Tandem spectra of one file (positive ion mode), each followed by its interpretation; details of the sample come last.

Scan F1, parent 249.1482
{249.1478=100 <C15H21O3+ (precursor)>, 231.1377=72 <C15H19O2+ (H2O lost)>, 231.1014=29, 213.1275=22 <C15H17O+ (2 H2O lost)>, 203.1429=64 <C14H19O+ (CH2O2 lost)>, 203.1064=43 <C13H15O2+ (C2H6O lost)>, 189.1273=44 <C13H17O+ (C2H4O2 lost)>, 189.0907=32 <C12H13O2+ (C3H8O lost)>, 185.1328=33 <C14H17+ (CH2O2 + H2O lost)>, 175.1478=27 <C13H19+ (C2H2O3 lost)>, 175.1116=40 <C12H15O+ (C3H6O2 lost)>, 161.1325=27 <C12H17+ (C3H4O3 lost)>, 161.0960=44 <C11H13O+ (C4H8O2 lost)>, 157.1011=33 <C12H13+ (C3H8O3 lost)>, 147.1168=27 <C11H15+ (C4H6O3 lost)>, 147.0803=28 <C10H11O+ (C5H10O2 lost)>, 145.1008=26, 143.0854=24 <C11H11+ (C4H10O3 lost)>, 133.1012=37, 119.0856=38 <C9H11+ (C6H10O3 lost)>, 105.0702=33 <C8H9+ (C7H12O3 lost)>, 95.0859=21 <C7H11+ (C8H10O3 lost)>}
Identity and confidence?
C15H21O3+; most likely C15H20O3 as [M+H]+. No structure assigned. Likely class: Prenol lipids. It comes off at 0.1 min.

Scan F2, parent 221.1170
{221.1165=97 <C13H17O3+ (precursor)>, 203.1429=24, 203.1063=41 <C13H15O2+ (H2O lost)>, 203.0697=17, 179.1063=37 <C11H15O2+ (C2H2O lost)>, 179.0703=24 <C10H11O3+ (C3H6 lost)>, 175.1482=38, 175.1119=63 <C12H15O+ (CH2O2 lost)>, 165.0541=23 <C9H9O3+ (C4H8 lost)>, 161.1324=33, 161.0961=100 <C11H13O+ (C2H4O2 lost)>, 161.0598=16 <C10H9O2+ (C3H8O lost)>, 147.1168=39 <C11H15+ (C2H2O3 lost)>, 147.0805=22 <C10H11O+ (C3H6O2 lost)>, 137.0599=18 <C8H9O2+ (C5H8O lost)>, 133.1013=52, 133.0654=16 <C9H9O+ (C4H8O2 lost)>, 119.0857=43 <C9H11+ (C4H6O3 lost)>, 107.0860=16 <C8H11+ (C5H6O3 lost)>, 105.0703=36 <C8H9+ (C5H8O3 lost)>, 93.0706=15 <C7H9+ (C6H8O3 lost)>, 81.0705=17 <C6H9+ (C7H8O3 lost)>}
Identity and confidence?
Composition C13H17O3+; not identified further. It comes off at 0.1 min.

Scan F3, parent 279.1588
{279.1572=85 <C16H23O4+ (precursor)>, 261.1493=93 <C16H21O3+ (H2O lost)>, 261.1111=63, 233.1532=81 <C15H21O2+ (CH2O2 lost)>, 233.1172=75 <C14H17O3+ (C2H6O lost)>, 219.1373=64 <C14H19O2+ (C2H4O2 lost)>, 219.1020=71 <C13H15O3+ (C3H8O lost)>, 219.0564=63, 215.1425=55 <C15H19O+ (CH2O2 + H2O lost)>, 205.1233=58 <C13H17O2+ (C3H6O2 lost)>, 201.1269=64 <C14H17O+ (C2H6O3 lost)>, 191.1064=58 <C12H15O2+ (C4H8O2 lost)>, 187.1121=54 <C13H15O+ (C3H8O3 lost)>, 173.1325=82 <C13H17+ (C3H6O4 lost)>, 173.0961=81 <C12H13O+ (C4H10O3 lost)>, 159.1167=97 <C12H15+ (C4H8O4 lost)>, 149.0233=100 <C8H5O3+ (C8H18O lost)>, 145.1011=72, 135.0805=55, 119.0857=63 <C9H11+ (C7H12O4 lost)>, 95.0859=58 <C7H11+ (C9H12O4 lost)>, 81.0704=64 <C6H9+ (C10H14O4 lost)>}
What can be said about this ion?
C16H23O4+; most likely C16H22O4 as [M+H]+. No structure assigned. It comes off at 0.1 min.

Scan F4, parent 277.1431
{277.1445=100 <C16H21O4+ (precursor)>, 259.1677=46, 259.1329=81 <C16H19O3+ (H2O lost)>, 231.1743=30, 231.1377=72 <C15H19O2+ (CH2O2 lost)>, 231.1021=32 <C14H15O3+ (C2H6O lost)>, 217.1224=66 <C14H17O2+ (C2H4O2 lost)>, 203.1065=63 <C13H15O2+ (C3H6O2 lost)>, 199.1125=36 <C14H15O+ (C2H6O3 lost)>, 193.0495=96 <C10H9O4+ (C6H12 lost)>, 189.0905=32 <C12H13O2+ (C4H8O2 lost)>, 185.1327=32 <C14H17+ (C2H4O4 lost)>, 175.1114=47 <C12H15O+ (C4H6O3 lost)>, 171.1166=43 <C13H15+ (C3H6O4 lost)>, 161.0961=58 <C11H13O+ (C5H8O3 lost)>, 159.1168=56 <C12H15+ (C4H6O4 lost)>, 157.1010=41 <C12H13+ (C4H8O4 lost)>, 145.1011=42, 143.0854=32 <C11H11+ (C5H10O4 lost)>, 133.1015=32, 119.0855=35 <C9H11+ (C7H10O4 lost)>, 95.0859=40 <C7H11+ (C9H10O4 lost)>}
What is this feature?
Composition C16H21O4+; not identified further. It comes off at 0.2 min.

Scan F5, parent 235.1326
{235.1316=100 <C14H19O3+ (precursor)>, 217.1584=46, 217.1222=64 <C14H17O2+ (H2O lost)>, 189.1640=58, 189.1276=76 <C13H17O+ (CH2O2 lost)>, 189.0907=38 <C12H13O2+ (C2H6O lost)>, 175.1486=50, 175.1121=57 <C12H15O+ (C2H4O2 lost)>, 175.0750=43 <C11H11O2+ (C3H8O lost)>, 171.1167=30 <C13H15+ (CH2O2 + H2O lost)>, 161.1324=50 <C12H17+ (C2H2O3 lost)>, 161.0961=55 <C11H13O+ (C3H6O2 lost)>, 157.1015=33 <C12H13+ (C2H6O3 lost)>, 147.1169=50 <C11H15+ (C3H4O3 lost)>, 147.0807=37 <C10H11O+ (C4H8O2 lost)>, 145.1014=30, 133.1013=62, 131.0854=33 <C10H11+ (C4H8O3 lost)>, 119.0858=70 <C9H11+ (C5H8O3 lost)>, 107.0860=45 <C8H11+ (C6H8O3 lost)>, 105.0703=62 <C8H9+ (C6H10O3 lost)>, 95.0860=31 <C7H11+ (C7H8O3 lost)>}
Identity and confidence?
Composition C14H19O3+; not identified further. It comes off at 0.2 min.

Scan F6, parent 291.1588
{291.1602=100 <C17H23O4+ (precursor)>, 273.1851=36, 273.1489=62 <C17H21O3+ (H2O lost)>, 259.1338=28 <C16H19O3+ (CH4O lost)>, 245.1533=44 <C16H21O2+ (CH2O2 lost)>, 245.1167=30 <C15H17O3+ (C2H6O lost)>, 231.1382=47 <C15H19O2+ (C2H4O2 lost)>, 217.1223=31 <C14H17O2+ (C3H6O2 lost)>, 213.1268=37 <C15H17O+ (C2H6O3 lost)>, 203.1072=28 <C13H15O2+ (C4H8O2 lost)>, 199.1121=36 <C14H15O+ (C3H8O3 lost)>, 189.1276=25 <C13H17O+ (C4H6O3 lost)>, 189.0915=25 <C12H13O2+ (C5H10O2 lost)>, 185.1328=26 <C14H17+ (C3H6O4 lost)>, 185.0969=26 <C13H13O+ (C4H10O3 lost)>, 175.1114=35 <C12H15O+ (C5H8O3 lost)>, 171.1170=41 <C13H15+ (C4H8O4 lost)>, 157.1011=30 <C12H13+ (C5H10O4 lost)>, 133.1014=28, 119.0858=37 <C9H11+ (C8H12O4 lost)>, 107.0859=25 <C8H11+ (C9H12O4 lost)>, 105.0701=29 <C8H9+ (C9H14O4 lost)>}
Identity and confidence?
Composition C17H23O4+; not identified further. It comes off at 0.3 min.

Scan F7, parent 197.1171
{197.1180=70 <C11H17O3+ (precursor)>, 179.1065=100 <C11H15O2+ (H2O lost)>, 161.0961=30 <C11H13O+ (2 H2O lost)>, 151.1115=30 <C10H15O+ (CH2O2 lost)>, 151.0756=24 <C9H11O2+ (C2H6O lost)>, 141.0546=16, 137.0962=31 <C9H13O+ (C2H4O2 lost)>, 137.0600=25 <C8H9O2+ (C3H8O lost)>, 135.1168=45 <C10H15+ (CH2O3 lost)>, 133.1013=51, 123.1172=13 <C9H15+ (C2H2O3 lost)>, 123.0807=23 <C8H11O+ (C3H6O2 lost)>, 119.0858=16 <C9H11+ (C2H6O3 lost)>, 109.1017=28 <C8H13+ (C3H4O3 lost)>, 109.0652=22 <C7H9O+ (C4H8O2 lost)>, 107.0859=47 <C8H11+ (C3H6O3 lost)>, 105.0706=18 <C8H9+ (C3H8O3 lost)>, 95.0859=22 <C7H11+ (C4H6O3 lost)>, 95.0496=27 <C6H7O+ (C5H10O2 lost)>, 93.0703=21 <C7H9+ (C4H8O3 lost)>, 91.0550=12 <C7H7+ (C4H10O3 lost)>, 81.0704=24 <C6H9+ (C5H8O3 lost)>}
Annotation?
Formula C11H16O3, ion [M+H]+. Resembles Loliolide (CC1(C)CC(O)CC2(C)OC(=O)C=C12) but not peak for peak; possibly an isomer. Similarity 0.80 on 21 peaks. It comes off at 0.4 min.

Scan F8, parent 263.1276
{263.1285=100 <C15H19O4+ (precursor)>, 245.1532=55, 245.1163=78, 217.1223=90 <C14H17O2+ (CH2O2 lost)>, 203.1066=72 <C13H15O2+ (C2H4O2 lost)>, 199.1117=60 <C14H15O+ (CH2O2 + H2O lost)>, 189.1272=62 <C13H17O+ (C2H2O3 lost)>, 189.0909=45 <C12H13O2+ (C3H6O2 lost)>, 175.1118=81 <C12H15O+ (C3H4O3 lost)>, 175.0755=43 <C11H11O2+ (C4H8O2 lost)>, 171.1168=58 <C13H15+ (C2H4O4 lost)>, 161.0961=69 <C11H13O+ (C4H6O3 lost)>, 157.1012=69 <C12H13+ (C3H6O4 lost)>, 147.1169=46 <C11H15+ (C4H4O4 lost)>, 147.0803=44 <C10H11O+ (C5H8O3 lost)>, 145.1012=54, 143.0856=47 <C11H11+ (C4H8O4 lost)>, 133.1012=53, 131.0856=41 <C10H11+ (C5H8O4 lost)>, 119.0858=52 <C9H11+ (C6H8O4 lost)>, 107.0860=46 <C8H11+ (C7H8O4 lost)>, 105.0703=42 <C8H9+ (C7H10O4 lost)>}
Best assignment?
Composition C15H19O4+; not identified further. It comes off at 0.5 min.

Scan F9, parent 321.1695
{321.1700=100 <C18H25O5+ (precursor)>, 303.1951=31, 303.1590=92 <C18H23O4+ (H2O lost)>, 303.1230=40, 285.1487=48 <C18H21O3+ (2 H2O lost)>, 275.1642=62 <C17H23O3+ (CH2O2 lost)>, 275.1283=40 <C16H19O4+ (C2H6O lost)>, 261.1487=52 <C16H21O3+ (C2H4O2 lost)>, 257.1536=71 <C17H21O2+ (CH2O2 + H2O lost)>, 243.1379=48 <C16H19O2+ (C2H6O3 lost)>, 229.1582=35 <C16H21O+ (C2H4O4 lost)>, 229.1226=42 <C15H17O2+ (C3H8O3 lost)>, 215.1428=38 <C15H19O+ (C3H6O4 lost)>, 215.1069=40 <C14H15O2+ (C4H10O3 lost)>, 201.1276=37 <C14H17O+ (C4H8O4 lost)>, 187.1120=41 <C13H15O+ (C5H10O4 lost)>, 173.0962=39 <C12H13O+ (C6H12O4 lost)>, 161.0960=30 <C11H13O+ (C7H12O4 lost)>, 159.1167=35 <C12H15+ (C6H10O5 lost)>, 145.1012=32, 107.0859=35 <C8H11+>, 95.0859=32 <C7H11+>}
What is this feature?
C18H25O5+; most likely C18H24O5 as [M+H]+. No structure assigned. It comes off at 0.5 min.

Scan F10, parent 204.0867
{204.0849=3 <C8H14NO5+ (precursor)>, 186.0760=8 <C8H12NO4+ (H2O lost)>, 168.0655=10 <C8H10NO3+ (2 H2O lost)>, 145.0495=11 <C6H9O4+ (C2H5NO lost)>, 144.0656=37 <C6H10NO3+ (C2H4O2 lost)>, 138.0550=100 <C7H8NO2+ (CH6O3 lost)>, 127.0392=4, 126.0551=40 <C6H8NO2+ (C2H6O3 lost)>, 109.0287=4 <C6H5O2+ (C2H9NO3 lost)>, 108.0446=2, 99.0444=3, 98.0605=12 <C5H8NO+ (C3H6O4 lost)>, 97.0288=5 <C5H5O2+ (C3H9NO3 lost)>, 96.0448=13 <C5H6NO+ (C3H8O4 lost)>, 85.0290=34 <C4H5O2+ (C4H9NO3 lost)>, 84.0450=18 <C4H6NO+ (C4H8O4 lost)>, 81.0341=3}
Identity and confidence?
Composition C8H14NO5+; not identified further. Likely class: Organooxygen compounds. May be an in-source fragment. It comes off at 0.8 min.

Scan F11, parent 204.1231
{204.1226=17 <C9H18NO4+ (precursor)>, 186.0760=7, 168.0654=11, 145.0495=10 <C6H9O4+ (C3H9N lost)>, 144.1017=2, 144.0655=36 <C6H10NO3+ (C3H8O lost)>, 138.0549=100 <C7H8NO2+ (C2H10O2 lost)>, 127.0391=4, 126.0551=44 <C6H8NO2+ (C3H10O2 lost)>, 109.0287=4 <C6H5O2+ (C3H13NO2 lost)>, 99.0445=2, 98.0604=12 <C5H8NO+ (C4H10O3 lost)>, 97.0288=5 <C5H5O2+ (C4H13NO2 lost)>, 96.0448=13 <C5H6NO+ (C4H12O3 lost)>, 85.0290=34 <C4H5O2+ (C5H13NO2 lost)>, 84.0450=21 <C4H6NO+ (C5H12O3 lost)>, 81.0341=2}
What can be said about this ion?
Composition C9H18NO4+; not identified further. It comes off at 0.8 min.
Ranked candidates for C9H19NO5 [M+H-H2O]+: 3,4,5,6-tetrahydroxy-2-(propan-2-ylamino)hexanal, CC(C)NC(C=O)C(O)C(O)C(O)CO 0.06; 6-(hydroxymethyl)-3-(propan-2-ylamino)oxane-2,4,5-triol, CC(C)NC1C(O)OC(CO)C(O)C1O 0.06; something else 0.88

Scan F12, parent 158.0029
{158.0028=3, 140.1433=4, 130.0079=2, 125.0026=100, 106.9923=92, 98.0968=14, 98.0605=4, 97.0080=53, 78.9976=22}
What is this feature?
Unknown. It comes off at 0.9 min.

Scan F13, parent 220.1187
{220.1183=92 <C9H18NO5+ (precursor)>, 202.1091=8, 188.0915=21 <C8H14NO4+ (CH4O lost)>, 170.0811=89 <C8H12NO3+ (CH6O2 lost)>, 160.0615=4 <C6H10NO4+ (C3H8O lost)>, 152.0706=10 <C8H10NO2+ (CH8O3 lost)>, 148.0618=23, 146.0811=10 <C6H12NO3+ (C3H6O2 lost)>, 129.0547=12 <C6H9O3+ (C3H9NO2 lost)>, 128.0707=100 <C6H10NO2+ (C3H8O3 lost)>, 126.0551=22 <C6H8NO2+ (C3H10O3 lost)>, 114.0552=4, 111.0444=64 <C6H7O2+ (C3H11NO3 lost)>, 110.0604=17 <C6H8NO+ (C3H10O4 lost)>, 99.0445=3, 98.0605=6 <C5H8NO+ (C4H10O4 lost)>, 88.0763=4, 86.0606=8 <C4H8NO+ (C5H10O4 lost)>, 85.0290=33 <C4H5O2+ (C5H13NO3 lost)>, 84.0450=17 <C4H6NO+ (C5H12O4 lost)>, 83.0497=22 <C5H7O+ (C4H11NO4 lost)>, 82.0657=9 <C5H8N+ (C4H10O5 lost)>}
Which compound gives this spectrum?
C9H18NO5+; most likely C9H17NO5 as [M+H]+. No structure assigned. It comes off at 0.9 min.

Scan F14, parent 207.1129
{207.1122=100 <C11H15N2O2+ (precursor)>, 189.1032=12 <C11H13N2O+ (H2O lost)>, 179.1189=4 <C10H15N2O+ (CO lost)>, 175.0872=8 <C10H11N2O+ (CH4O lost)>, 166.1227=2, 163.0864=4 <C9H11N2O+ (C2H4O lost)>, 161.1326=3, 161.0966=5, 157.0697=3, 148.0755=5 <C9H10NO+ (C2H5NO lost)>, 147.1168=4, 147.0810=3 <C10H11O+ (CH4N2O lost)>, 146.0602=6 <C9H8NO+ (C2H7NO lost)>, 143.0135=3, 133.1011=4, 124.0759=3 <C7H10NO+ (C4H5NO lost)>, 120.0810=13 <C8H10N+ (C3H5NO2 lost)>, 119.0850=3 <C9H11+ (C2H4N2O2 lost)>, 111.0444=2 <C6H7O2+ (C5H8N2 lost)>, 105.0703=3 <C8H9+ (C3H6N2O2 lost)>, 97.0289=3 <C5H5O2+ (C6H10N2 lost)>, 85.0290=3 <C4H5O2+ (C7H10N2 lost)>}
What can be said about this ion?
Composition C11H15N2O2+; not identified further. It comes off at 1.0 min.

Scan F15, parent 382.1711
{204.0867=55 <C8H14NO5+ (C7H14O5 lost)>, 188.0920=15 <C8H14NO4+ (C7H14O6 lost)>, 186.0762=42 <C8H12NO4+ (C7H16O6 lost)>, 170.0812=23 <C8H12NO3+>, 168.0655=28 <C8H10NO3+>, 152.0708=3, 144.0656=43 <C6H10NO3+>, 140.0708=3, 138.0550=100 <C7H8NO2+>, 129.0547=4 <C6H9O3+>, 128.0707=11 <C6H10NO2+>, 127.0393=6 <C6H7O3+>, 126.0552=57 <C6H8NO2+>, 111.0445=12 <C6H7O2+>, 110.0604=5 <C6H8NO+>, 99.0444=3, 98.0605=11 <C5H8NO+>, 97.0289=6 <C5H5O2+>, 96.0449=8 <C5H6NO+>, 85.0290=9 <C4H5O2+>, 84.0450=17 <C4H6NO+>, 83.0497=9 <C5H7O+>}
Which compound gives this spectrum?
C15H28NO10+; most likely C15H27NO10 as [M+H]+. No structure assigned. It comes off at 1.0 min.

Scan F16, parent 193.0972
{193.0968=100 <C10H13N2O2+ (precursor)>, 176.0699=2 <C10H10NO2+ (NH3 lost)>, 175.1098=3, 175.0876=8 <C10H11N2O+ (H2O lost)>, 175.0751=2, 162.0549=4 <C9H8NO2+ (CH5N lost)>, 147.1167=4, 147.0800=3, 146.0601=26 <C9H8NO+ (CH5NO lost)>, 139.0183=4, 134.0603=5 <C8H8NO+ (C2H5NO lost)>, 133.1011=4, 121.0078=4, 119.0857=3 <C9H11+ (CH2N2O2 lost)>, 105.0704=3 <C8H9+ (C2H4N2O2 lost)>, 101.0238=6, 98.0606=3 <C5H8NO+ (C5H5NO lost)>, 96.0449=8 <C5H6NO+ (C5H7NO lost)>, 93.0704=2 <C7H9+ (C3H4N2O2 lost)>, 87.0447=2 <C4H7O2+ (C6H6N2 lost)>, 86.0607=2 <C4H8NO+ (C6H5NO lost)>, 80.0500=3 <C5H6N+ (C5H7NO2 lost)>}
Best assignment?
Composition C10H13N2O2+; not identified further. It comes off at 1.0 min.

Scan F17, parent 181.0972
{181.0970=100 <C9H13N2O2+ (precursor)>, 164.1070=2, 164.0703=2 <C9H10NO2+ (NH3 lost)>, 163.0863=50 <C9H11N2O+ (H2O lost)>, 153.1024=2, 149.0710=2, 139.0867=4 <C7H11N2O+ (C2H2O lost)>, 136.0756=2, 135.1168=2, 135.0916=2, 135.0805=3, 124.0758=2, 124.0506=3, 123.0806=2 <C8H11O+ (CH2N2O lost)>, 122.0686=2, 121.1014=5, 121.0763=3 <C7H9N2+ (C2H4O2 lost)>, 121.0650=3 <C8H9O+ (CH4N2O lost)>, 111.9687=5, 109.0764=10 <C6H9N2+ (C3H4O2 lost)>, 107.0858=3 <C8H11+ (CH2N2O2 lost)>, 93.0704=3 <C7H9+ (C2H4N2O2 lost)>}
Best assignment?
Composition C9H13N2O2+; not identified further. It comes off at 1.1 min.

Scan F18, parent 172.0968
{172.0968=100 <C8H14NO3+ (precursor)>, 155.1178=21, 154.1226=46, 154.0862=37 <C8H12NO2+ (H2O lost)>, 148.9771=9, 139.0182=16, 136.1122=13, 130.0864=11 <C6H12NO2+ (C2H2O lost)>, 126.1279=13, 126.0915=21 <C7H12NO+ (CH2O2 lost)>, 121.0078=13, 114.0916=82 <C6H12NO+ (C2H2O2 lost)>, 113.0838=18, 113.0600=46 <C6H9O2+ (C2H5NO lost)>, 112.0760=23 <C6H10NO+ (C2H4O2 lost)>, 98.0605=11 <C5H8NO+ (C3H6O2 lost)>, 97.0890=9, 96.0812=24 <C6H10N+ (C2H4O3 lost)>, 96.0449=48 <C5H6NO+ (C3H8O2 lost)>, 86.0606=8 <C4H8NO+ (C4H6O2 lost)>, 85.0653=12 <C5H9O+ (C3H5NO2 lost)>, 84.0450=12 <C4H6NO+ (C4H8O2 lost)>}
What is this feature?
Composition C8H14NO3+; not identified further. It comes off at 1.2 min.

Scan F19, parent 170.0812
{170.0801=30 <C8H12NO3+ (precursor)>, 152.1434=37, 152.1070=23, 152.0705=25 <C8H10NO2+ (H2O lost)>, 142.0859=6 <C7H12NO2+ (CO lost)>, 138.0912=7, 128.0708=100 <C6H10NO2+ (C2H2O lost)>, 124.1122=9, 124.0759=17 <C7H10NO+ (CH2O2 lost)>, 113.0839=13, 112.0761=7 <C6H10NO+ (C2H2O2 lost)>, 111.0444=62 <C6H7O2+ (C2H5NO lost)>, 110.0968=29, 110.0604=35 <C6H8NO+ (C2H4O2 lost)>, 100.0762=7 <C5H10NO+ (C3H2O2 lost)>, 98.0605=8 <C5H8NO+ (C3H4O2 lost)>, 97.0653=6 <C6H9O+ (C2H3NO2 lost)>, 86.0606=11 <C4H8NO+ (C4H4O2 lost)>, 84.0450=20 <C4H6NO+ (C4H6O2 lost)>, 83.0862=7 <C6H11+ (C2HNO3 lost)>, 83.0497=31 <C5H7O+ (C3H5NO2 lost)>, 82.0657=19 <C5H8N+ (C3H4O3 lost)>}
Annotation?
Composition C8H12NO3+; not identified further. May be an in-source fragment. It comes off at 1.3 min.

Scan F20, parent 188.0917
{188.0914=9 <C8H14NO4+ (precursor)>, 170.0812=20 <C8H12NO3+ (H2O lost)>, 156.0768=4, 152.0705=5 <C8H10NO2+ (2 H2O lost)>, 146.0811=4, 129.0547=4 <C6H9O3+ (C2H5NO lost)>, 128.0707=56 <C6H10NO2+ (C2H4O2 lost)>, 126.0551=15 <C6H8NO2+ (C2H6O2 lost)>, 114.0552=3, 111.0444=33 <C6H7O2+ (C2H7NO2 lost)>, 110.0604=10 <C6H8NO+ (C2H6O3 lost)>, 106.0866=100 <C4H12NO2+ (C4H2O2 lost)>, 100.0761=3, 98.0604=4, 96.0449=3, 88.0762=38 <C4H10NO+ (C4H4O3 lost)>, 86.0606=6 <C4H8NO+ (C4H6O3 lost)>, 85.0290=11 <C4H5O2+ (C4H9NO2 lost)>, 84.0450=37 <C4H6NO+ (C4H8O3 lost)>, 83.0861=10 <C6H11+ (C2H3NO4 lost)>, 83.0497=13 <C5H7O+ (C3H7NO3 lost)>, 82.0657=6 <C5H8N+ (C3H6O4 lost)>}
Annotation?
Composition C8H14NO4+; not identified further. May be an in-source fragment. It comes off at 1.3 min.

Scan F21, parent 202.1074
{202.1077=47 <C9H16NO4+ (precursor)>, 184.1330=14, 184.0979=19 <C9H14NO3+ (H2O lost)>, 170.1173=20, 170.0810=20 <C8H12NO3+ (CH4O lost)>, 156.1383=18, 142.0863=38 <C7H12NO2+ (C2H4O2 lost)>, 138.0912=12 <C8H12NO+ (CH2O2 + H2O lost)>, 128.1071=23 <C7H14NO+ (C2H2O3 lost)>, 128.0708=39 <C6H10NO2+ (C3H6O2 lost)>, 126.0553=13 <C6H8NO2+ (C3H8O2 lost)>, 125.0598=19 <C7H9O2+ (C2H7NO2 lost)>, 124.0759=34 <C7H10NO+ (C2H6O3 lost)>, 111.0444=27 <C6H7O2+ (C3H9NO2 lost)>, 110.0604=18 <C6H8NO+ (C3H8O3 lost)>, 99.0445=40 <C5H7O2+ (C4H9NO2 lost)>, 98.0605=27 <C5H8NO+ (C4H8O3 lost)>, 97.0653=23 <C6H9O+ (C3H7NO3 lost)>, 96.0813=13 <C6H10N+ (C3H6O4 lost)>, 84.0450=100 <C4H6NO+ (C5H10O3 lost)>, 83.0497=20 <C5H7O+ (C4H9NO3 lost)>, 75.0447=55 <C3H7O2+ (C6H9NO2 lost)>}
What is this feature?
Composition C9H16NO4+; not identified further. It comes off at 1.4 min.

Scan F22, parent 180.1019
{180.1017=100 <C10H14NO2+ (precursor)>, 162.1264=1, 162.0913=45 <C10H12NO+ (H2O lost)>, 162.0545=3, 152.1069=3 <C9H14NO+ (CO lost)>, 152.0706=2 <C8H10NO2+ (C2H4 lost)>, 148.0757=25 <C9H10NO+ (CH4O lost)>, 138.0915=2 <C8H12NO+ (C2H2O lost)>, 138.0556=1, 136.0756=1, 134.0965=18 <C9H12N+ (CH2O2 lost)>, 134.0604=2 <C8H8NO+ (C2H6O lost)>, 127.0391=2, 124.0760=1, 121.0897=1, 121.0650=4 <C8H9O+ (C2H5NO lost)>, 120.0810=8 <C8H10N+ (C2H4O2 lost)>, 110.0603=1, 108.0816=1, 107.0494=1, 101.0602=5 <C5H9O2+ (C5H5N lost)>, 85.0290=4 <C4H5O2+ (C6H9N lost)>}
Best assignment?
C10H14NO2+; most likely C10H13NO2 as [M+H]+. No structure assigned. It comes off at 1.4 min.

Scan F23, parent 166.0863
{166.0861=24 <C9H12NO2+ (precursor)>, 148.1120=4, 148.0756=3, 138.0914=8 <C8H12NO+ (CO lost)>, 135.0805=2, 131.0493=3, 120.0810=100 <C8H10N+ (CH2O2 lost)>, 107.0495=3, 103.0546=4 <C8H7+ (CH5NO2 lost)>}
Which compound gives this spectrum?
Composition C9H12NO2+; not identified further. Likely class: Carboxylic acids and derivatives. It comes off at 1.6 min.

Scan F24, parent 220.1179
{202.1226=14, 202.0879=5, 188.0926=21 <C8H14NO4+ (CH4O lost)>, 174.0907=5, 170.0812=100 <C8H12NO3+ (CH6O2 lost)>, 156.1020=9 <C8H14NO2+ (CH2O2 + H2O lost)>, 156.0656=5 <C7H10NO3+ (C2H8O2 lost)>, 152.0707=13 <C8H10NO2+ (CH8O3 lost)>, 128.0708=75 <C6H10NO2+ (C3H8O3 lost)>, 126.0552=32 <C6H8NO2+ (C3H10O3 lost)>, 114.0550=5 <C5H8NO2+ (C4H10O3 lost)>, 111.0444=55 <C6H7O2+ (C3H11NO3 lost)>, 110.0604=21 <C6H8NO+ (C3H10O4 lost)>, 106.0866=7 <C4H12NO2+ (C5H6O3 lost)>, 100.0762=6 <C5H10NO+ (C4H8O4 lost)>, 98.0605=8 <C5H8NO+ (C4H10O4 lost)>, 88.0762=9 <C4H10NO+ (C5H8O4 lost)>, 86.0606=9 <C4H8NO+ (C5H10O4 lost)>, 85.0290=6 <C4H5O2+ (C5H13NO3 lost)>, 84.0450=32 <C4H6NO+ (C5H12O4 lost)>, 83.0498=31 <C5H7O+ (C4H11NO4 lost)>, 82.0657=9 <C5H8N+ (C4H10O5 lost)>}
What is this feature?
C9H18NO5+; most likely C9H17NO5 as [M+H]+. No structure assigned. Likely class: Organooxygen compounds. It comes off at 1.7 min.

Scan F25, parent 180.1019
{180.1015=100 <C10H14NO2+ (precursor)>, 162.1276=5, 162.0911=12 <C10H12NO+ (H2O lost)>, 162.0547=3, 152.1068=3, 152.0704=2, 148.0756=72 <C9H10NO+ (CH4O lost)>, 138.0913=3, 134.0963=4 <C9H12N+ (CH2O2 lost)>, 134.0599=1, 121.0889=2, 121.0650=3, 120.0810=17 <C8H10N+ (C2H4O2 lost)>, 113.0600=2, 91.0547=64 <C7H7+ (C3H7NO2 lost)>, 88.0762=9 <C4H10NO+ (C6H4O lost)>, 85.0290=2}
Best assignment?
C10H14NO2+; most likely C10H13NO2 as [M+H]+. No structure assigned. It comes off at 1.8 min.

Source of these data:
Source given for the study: environmental samples
MS platform: Q Exactive
Preparation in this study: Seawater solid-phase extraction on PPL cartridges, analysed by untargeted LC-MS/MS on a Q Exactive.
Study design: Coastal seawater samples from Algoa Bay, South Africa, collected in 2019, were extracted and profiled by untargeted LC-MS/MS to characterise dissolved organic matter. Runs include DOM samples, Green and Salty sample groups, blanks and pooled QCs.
Extract: PPL solid-phase extraction
Material: coastal sea water DOM
Project: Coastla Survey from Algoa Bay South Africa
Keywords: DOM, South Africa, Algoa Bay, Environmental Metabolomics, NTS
